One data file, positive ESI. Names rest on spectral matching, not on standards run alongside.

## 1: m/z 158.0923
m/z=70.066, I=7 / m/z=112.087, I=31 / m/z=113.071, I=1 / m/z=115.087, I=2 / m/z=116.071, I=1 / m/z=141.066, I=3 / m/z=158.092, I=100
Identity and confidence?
Ion formula C6H12N3O2+; adduct and structure open. Possibly formed in the source. Observed at 7.7 min. Energy setting: 35.
Annotated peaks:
  70.066 C4H8N+ (C2H4N2O2 lost)
  112.087 C5H10N3+ (CH2O2 lost)
  115.087 C5H11N2O+ (HNCO lost)
  116.071 C5H10NO2+ (CH2N2 lost)
  141.066 C6H9N2O2+ (NH3 lost)
  158.092 C6H12N3O2+ precursor

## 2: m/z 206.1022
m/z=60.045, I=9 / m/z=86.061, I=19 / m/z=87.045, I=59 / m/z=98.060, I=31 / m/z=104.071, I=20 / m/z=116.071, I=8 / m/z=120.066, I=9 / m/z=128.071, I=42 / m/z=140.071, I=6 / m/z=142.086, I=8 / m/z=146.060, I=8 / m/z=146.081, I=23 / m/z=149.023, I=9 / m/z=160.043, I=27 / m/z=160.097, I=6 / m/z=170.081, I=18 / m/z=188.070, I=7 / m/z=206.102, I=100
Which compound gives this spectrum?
Ion C8H16NO5+, likely [M+H]+ of C8H15NO5; structure open. Observed at 7.7 min. Energy setting: 35.
Annotated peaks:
  60.045 C2H6NO+
  86.061 C4H8NO+
  87.045 C4H7O2+
  98.060 C5H8NO+
  104.071 C4H10NO2+
  116.071 C5H10NO2+ (C3H6O3 lost)
  120.066 C4H10NO3+ (C4H6O2 lost)
  128.071 C6H10NO2+ (C2H6O3 lost)
  140.071 C7H10NO2+ (CH6O3 lost)
  142.086 C7H12NO2+ (CH2O2 + H2O lost)
  146.081 C6H12NO3+ (C2H4O2 lost)
  160.097 C7H14NO3+ (CH2O2 lost)
  170.081 C8H12NO3+ (2 H2O lost)
  206.102 C8H16NO5+ precursor

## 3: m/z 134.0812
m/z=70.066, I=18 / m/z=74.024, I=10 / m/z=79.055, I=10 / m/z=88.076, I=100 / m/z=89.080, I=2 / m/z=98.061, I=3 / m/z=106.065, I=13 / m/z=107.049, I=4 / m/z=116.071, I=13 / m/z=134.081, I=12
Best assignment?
Ion C5H12NO3+, likely [M+H]+ of C5H11NO3; structure open. Likely class: Carboxylic acids and derivatives. Observed at 7.7 min. Energy setting: 35.
Annotated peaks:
  70.066 C4H8N+ (CH2O2 + H2O lost)
  74.024 C2H4NO2+ (C3H8O lost)
  88.076 C4H10NO+ (CH2O2 lost)
  116.071 C5H10NO2+ (H2O lost)
  134.081 C5H12NO3+ precursor
Possible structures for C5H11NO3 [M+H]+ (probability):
  0.13 CCC(O)C(N)C(=O)O
  0.05 2-Amino-4-hydroxy-3-methylbutanoic acid, CC(CO)C(N)C(=O)O
  0.05 2-amino-4-hydroxypentanoic acid, CC(O)CC(N)C(=O)O
  0.77 none of these

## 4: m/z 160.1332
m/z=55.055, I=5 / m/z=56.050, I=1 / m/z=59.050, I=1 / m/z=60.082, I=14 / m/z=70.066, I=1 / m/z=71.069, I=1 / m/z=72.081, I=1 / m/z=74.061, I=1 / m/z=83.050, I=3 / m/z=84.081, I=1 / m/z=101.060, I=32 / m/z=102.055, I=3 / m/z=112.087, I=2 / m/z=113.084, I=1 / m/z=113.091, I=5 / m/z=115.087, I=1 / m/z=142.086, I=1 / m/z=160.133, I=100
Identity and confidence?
Ion formula C8H18NO2+; adduct and structure open. Observed at 7.7 min. Energy setting: 35.
Annotated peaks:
  55.055 C4H7+
  60.082 C3H10N+
  70.066 C4H8N+ (C4H10O2 lost)
  83.050 C5H7O+ (C3H11NO lost)
  84.081 C5H10N+ (C3H8O2 lost)
  101.060 C5H9O2+ (C3H9N lost)
  102.055 C4H8NO2+ (C4H10 lost)
  160.133 C8H18NO2+ precursor

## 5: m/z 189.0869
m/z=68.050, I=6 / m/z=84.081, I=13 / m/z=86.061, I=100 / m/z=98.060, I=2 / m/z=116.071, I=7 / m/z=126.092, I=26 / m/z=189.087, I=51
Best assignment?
Ion formula C7H13N2O4+; adduct and structure open. Possibly formed in the source. Observed at 7.8 min. Energy setting: 35.
Annotated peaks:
  68.050 C4H6N+
  84.081 C5H10N+
  86.061 C4H8NO+
  116.071 C5H10NO2+ (C2H3NO2 lost)
  189.087 C7H13N2O4+ precursor

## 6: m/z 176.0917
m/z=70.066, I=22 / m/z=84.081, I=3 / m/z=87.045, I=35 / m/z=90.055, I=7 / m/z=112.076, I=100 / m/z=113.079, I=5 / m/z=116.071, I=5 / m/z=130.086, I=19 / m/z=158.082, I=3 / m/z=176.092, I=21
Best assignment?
C7H13NO4, [M+H]+, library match (level 2). SMILES CC(NCCCC(=O)O)C(=O)O. Observed at 7.8 min. Energy setting: 35.
Annotated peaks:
  84.081 C5H10N+ (C2H4O4 lost)
  87.045 C4H7O2+ (C3H7NO2 lost)
  90.055 C3H8NO2+ (C4H6O2 lost)
  112.076 C6H10NO+ (CH2O2 + H2O lost)
  130.086 C6H12NO2+ (CH2O2 lost)
  158.082 C7H12NO3+ (H2O lost)
  176.092 C7H14NO4+ precursor

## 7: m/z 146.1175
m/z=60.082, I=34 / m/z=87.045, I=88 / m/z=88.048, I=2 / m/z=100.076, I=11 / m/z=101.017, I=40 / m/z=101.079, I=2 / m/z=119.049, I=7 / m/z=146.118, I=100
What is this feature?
Ion formula C7H16NO2+; adduct and structure open. Observed at 7.9 min. Energy setting: 35.
Annotated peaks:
  60.082 C3H10N+ (C4H6O2 lost)
  87.045 C4H7O2+ (C3H9N lost)
  100.076 C5H10NO+ (C2H6O lost)
  146.118 C7H16NO2+ precursor
Possible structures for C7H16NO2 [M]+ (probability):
  0.30 Acetylcholine, CC(=O)OCC[N+](C)(C)C
  0.10 Deoxycarnitine, C[N+](C)(C)CCCC(=O)O
  0.60 none of these

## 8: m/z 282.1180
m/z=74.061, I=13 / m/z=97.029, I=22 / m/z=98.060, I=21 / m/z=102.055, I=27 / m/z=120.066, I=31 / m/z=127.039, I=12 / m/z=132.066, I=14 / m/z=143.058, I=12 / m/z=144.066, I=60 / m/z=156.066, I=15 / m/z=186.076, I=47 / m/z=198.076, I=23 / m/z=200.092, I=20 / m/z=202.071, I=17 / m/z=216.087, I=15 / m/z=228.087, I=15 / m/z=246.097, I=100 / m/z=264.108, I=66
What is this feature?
Ion C10H20NO8+, likely [M+H]+ of C10H19NO8; structure open. Observed at 7.9 min. Energy setting: 35.
Annotated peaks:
  74.061 C3H8NO+
  97.029 C5H5O2+
  98.060 C5H8NO+
  102.055 C4H8NO2+
  120.066 C4H10NO3+
  127.039 C6H7O3+
  132.066 C5H10NO3+
  144.066 C6H10NO3+
  156.066 C7H10NO3+
  186.076 C8H12NO4+ (C2H8O4 lost)
  198.076 C9H12NO4+ (CH8O4 lost)
  200.092 C9H14NO4+ (CH6O4 lost)
  202.071 C8H12NO5+ (C2H8O3 lost)
  216.087 C9H14NO5+ (CH6O3 lost)
  228.087 C10H14NO5+ (3 H2O lost)
  246.097 C10H16NO6+ (2 H2O lost)
  264.108 C10H18NO7+ (H2O lost)
Possible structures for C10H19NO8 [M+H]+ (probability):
  0.09 CC(O)C(NCC1(O)OCC(O)C(O)C1O)C(=O)O
  0.06 CC(O)C(NCC(=O)C(O)C(O)C(O)CO)C(=O)O
  0.06 CC(O)C(NC(C=O)C(O)C(O)C(O)CO)C(=O)O (in silico)
  0.04 N-(1-Deoxy-1-fructosyl)threonine, CC(O)C(NCC1(O)OC(CO)C(O)C1O)C(=O)O
  0.75 none of these

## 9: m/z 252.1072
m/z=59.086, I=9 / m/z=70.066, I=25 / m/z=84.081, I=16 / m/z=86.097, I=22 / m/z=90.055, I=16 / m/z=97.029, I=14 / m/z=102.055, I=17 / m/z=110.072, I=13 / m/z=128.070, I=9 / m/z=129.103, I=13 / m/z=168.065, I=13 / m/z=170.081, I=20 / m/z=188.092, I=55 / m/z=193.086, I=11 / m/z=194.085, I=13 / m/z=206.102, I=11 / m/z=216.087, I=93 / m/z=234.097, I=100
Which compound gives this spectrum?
Ion C9H18NO7+, likely [M+H]+ of C9H17NO7; structure open. Observed at 7.9 min. Energy setting: 35.
Annotated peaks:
  59.086 C4H11+
  70.066 C4H8N+
  84.081 C5H10N+
  86.097 C5H12N+
  90.055 C3H8NO2+
  97.029 C5H5O2+
  102.055 C4H8NO2+
  128.070 C6H10NO2+
  168.065 C8H10NO3+ (CH8O4 lost)
  170.081 C8H12NO3+ (CH6O4 lost)
  188.092 C8H14NO4+ (CH2O2 + H2O lost)
  206.102 C8H16NO5+ (CH2O2 lost)
  216.087 C9H14NO5+ (2 H2O lost)
  234.097 C9H16NO6+ (H2O lost)

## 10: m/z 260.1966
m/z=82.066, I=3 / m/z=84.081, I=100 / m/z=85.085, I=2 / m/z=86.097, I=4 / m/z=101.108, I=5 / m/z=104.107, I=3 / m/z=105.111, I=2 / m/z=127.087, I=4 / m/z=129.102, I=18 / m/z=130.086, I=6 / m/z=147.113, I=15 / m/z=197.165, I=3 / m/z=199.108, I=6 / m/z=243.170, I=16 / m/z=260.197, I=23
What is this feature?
C12H25N3O3, seen as [M+H]+. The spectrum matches H-Lys-Leu-OH, CC(C)CC(NC(=O)C(N)CCCCN)C(=O)O (MSI level 2). No standard was run, so an isomer is possible. Observed at 7.9 min. Energy setting: 35.
Annotated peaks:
  84.081 C5H10N+
  86.097 C5H12N+
  101.108 C5H13N2+
  129.102 C6H13N2O+
  130.086 C6H12NO2+
  147.113 C6H15N2O2+
  197.165 C11H21N2O+ (CH5NO2 lost)
  243.170 C12H23N2O3+ (NH3 lost)
  260.197 C12H26N3O3+ precursor

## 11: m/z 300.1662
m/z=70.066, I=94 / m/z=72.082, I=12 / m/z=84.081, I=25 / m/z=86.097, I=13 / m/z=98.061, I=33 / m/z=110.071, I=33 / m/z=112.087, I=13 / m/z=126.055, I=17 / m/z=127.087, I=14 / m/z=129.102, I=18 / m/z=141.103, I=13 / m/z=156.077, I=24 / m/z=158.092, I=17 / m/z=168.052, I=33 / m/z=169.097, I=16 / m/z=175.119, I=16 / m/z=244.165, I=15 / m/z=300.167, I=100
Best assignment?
Ion C12H22N5O4+, likely [M+H]+ of C12H21N5O4; structure open. Observed at 7.9 min. Energy setting: 35.
Annotated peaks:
  70.066 C4H8N+
  72.082 C4H10N+
  84.081 C5H10N+
  86.097 C5H12N+
  98.061 C5H8NO+
  110.071 C5H8N3+
  112.087 C5H10N3+
  126.055 C6H8NO2+
  127.087 C6H11N2O+
  129.102 C6H13N2O+
  141.103 C7H13N2O+
  156.077 C6H10N3O2+
  158.092 C6H12N3O2+
  168.052 C5H6N5O2+
  169.097 C8H13N2O2+
  175.119 C6H15N4O2+
  244.165 C11H22N3O3+ (CN2O lost)
  300.167 C12H22N5O4+ precursor
Possible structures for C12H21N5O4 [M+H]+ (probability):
  0.13 N=C(N)NCCCC(NC(=O)C1CCCN1C=O)C(=O)O (in silico)
  0.87 none of these

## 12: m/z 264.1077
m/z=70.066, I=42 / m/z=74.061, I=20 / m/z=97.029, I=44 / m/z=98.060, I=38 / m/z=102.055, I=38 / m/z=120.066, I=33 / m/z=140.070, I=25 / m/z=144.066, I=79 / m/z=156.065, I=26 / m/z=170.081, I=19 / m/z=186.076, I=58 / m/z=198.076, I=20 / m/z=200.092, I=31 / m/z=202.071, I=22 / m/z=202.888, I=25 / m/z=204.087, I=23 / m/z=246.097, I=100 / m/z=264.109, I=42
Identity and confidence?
Ion formula C10H18NO7+; adduct and structure open. May be an in-source fragment of scan 8. Observed at 7.9 min. Energy setting: 35.
Annotated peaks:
  70.066 C4H8N+
  74.061 C3H8NO+
  97.029 C5H5O2+
  98.060 C5H8NO+
  102.055 C4H8NO2+
  120.066 C4H10NO3+
  140.070 C7H10NO2+
  144.066 C6H10NO3+
  156.065 C7H10NO3+
  170.081 C8H12NO3+ (C2H6O4 lost)
  186.076 C8H12NO4+ (C2H6O3 lost)
  198.076 C9H12NO4+ (CH6O3 lost)
  200.092 C9H14NO4+ (CH2O2 + H2O lost)
  202.071 C8H12NO5+ (C2H6O2 lost)
  204.087 C8H14NO5+ (C2H4O2 lost)
  246.097 C10H16NO6+ (H2O lost)
  264.109 C10H18NO7+ precursor

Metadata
Sample origin: Bacteroides fragilis
Instrument: Thermo Q-Exactive HF
Preparation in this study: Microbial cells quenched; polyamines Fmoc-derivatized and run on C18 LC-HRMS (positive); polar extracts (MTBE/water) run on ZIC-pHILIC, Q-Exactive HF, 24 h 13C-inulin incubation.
This injection: method: HILIC-HRMS; time: 24 h; material: microbial cells; treatment: 13C-labelled inulin tracer; strain: ATCC 25285
Dataset: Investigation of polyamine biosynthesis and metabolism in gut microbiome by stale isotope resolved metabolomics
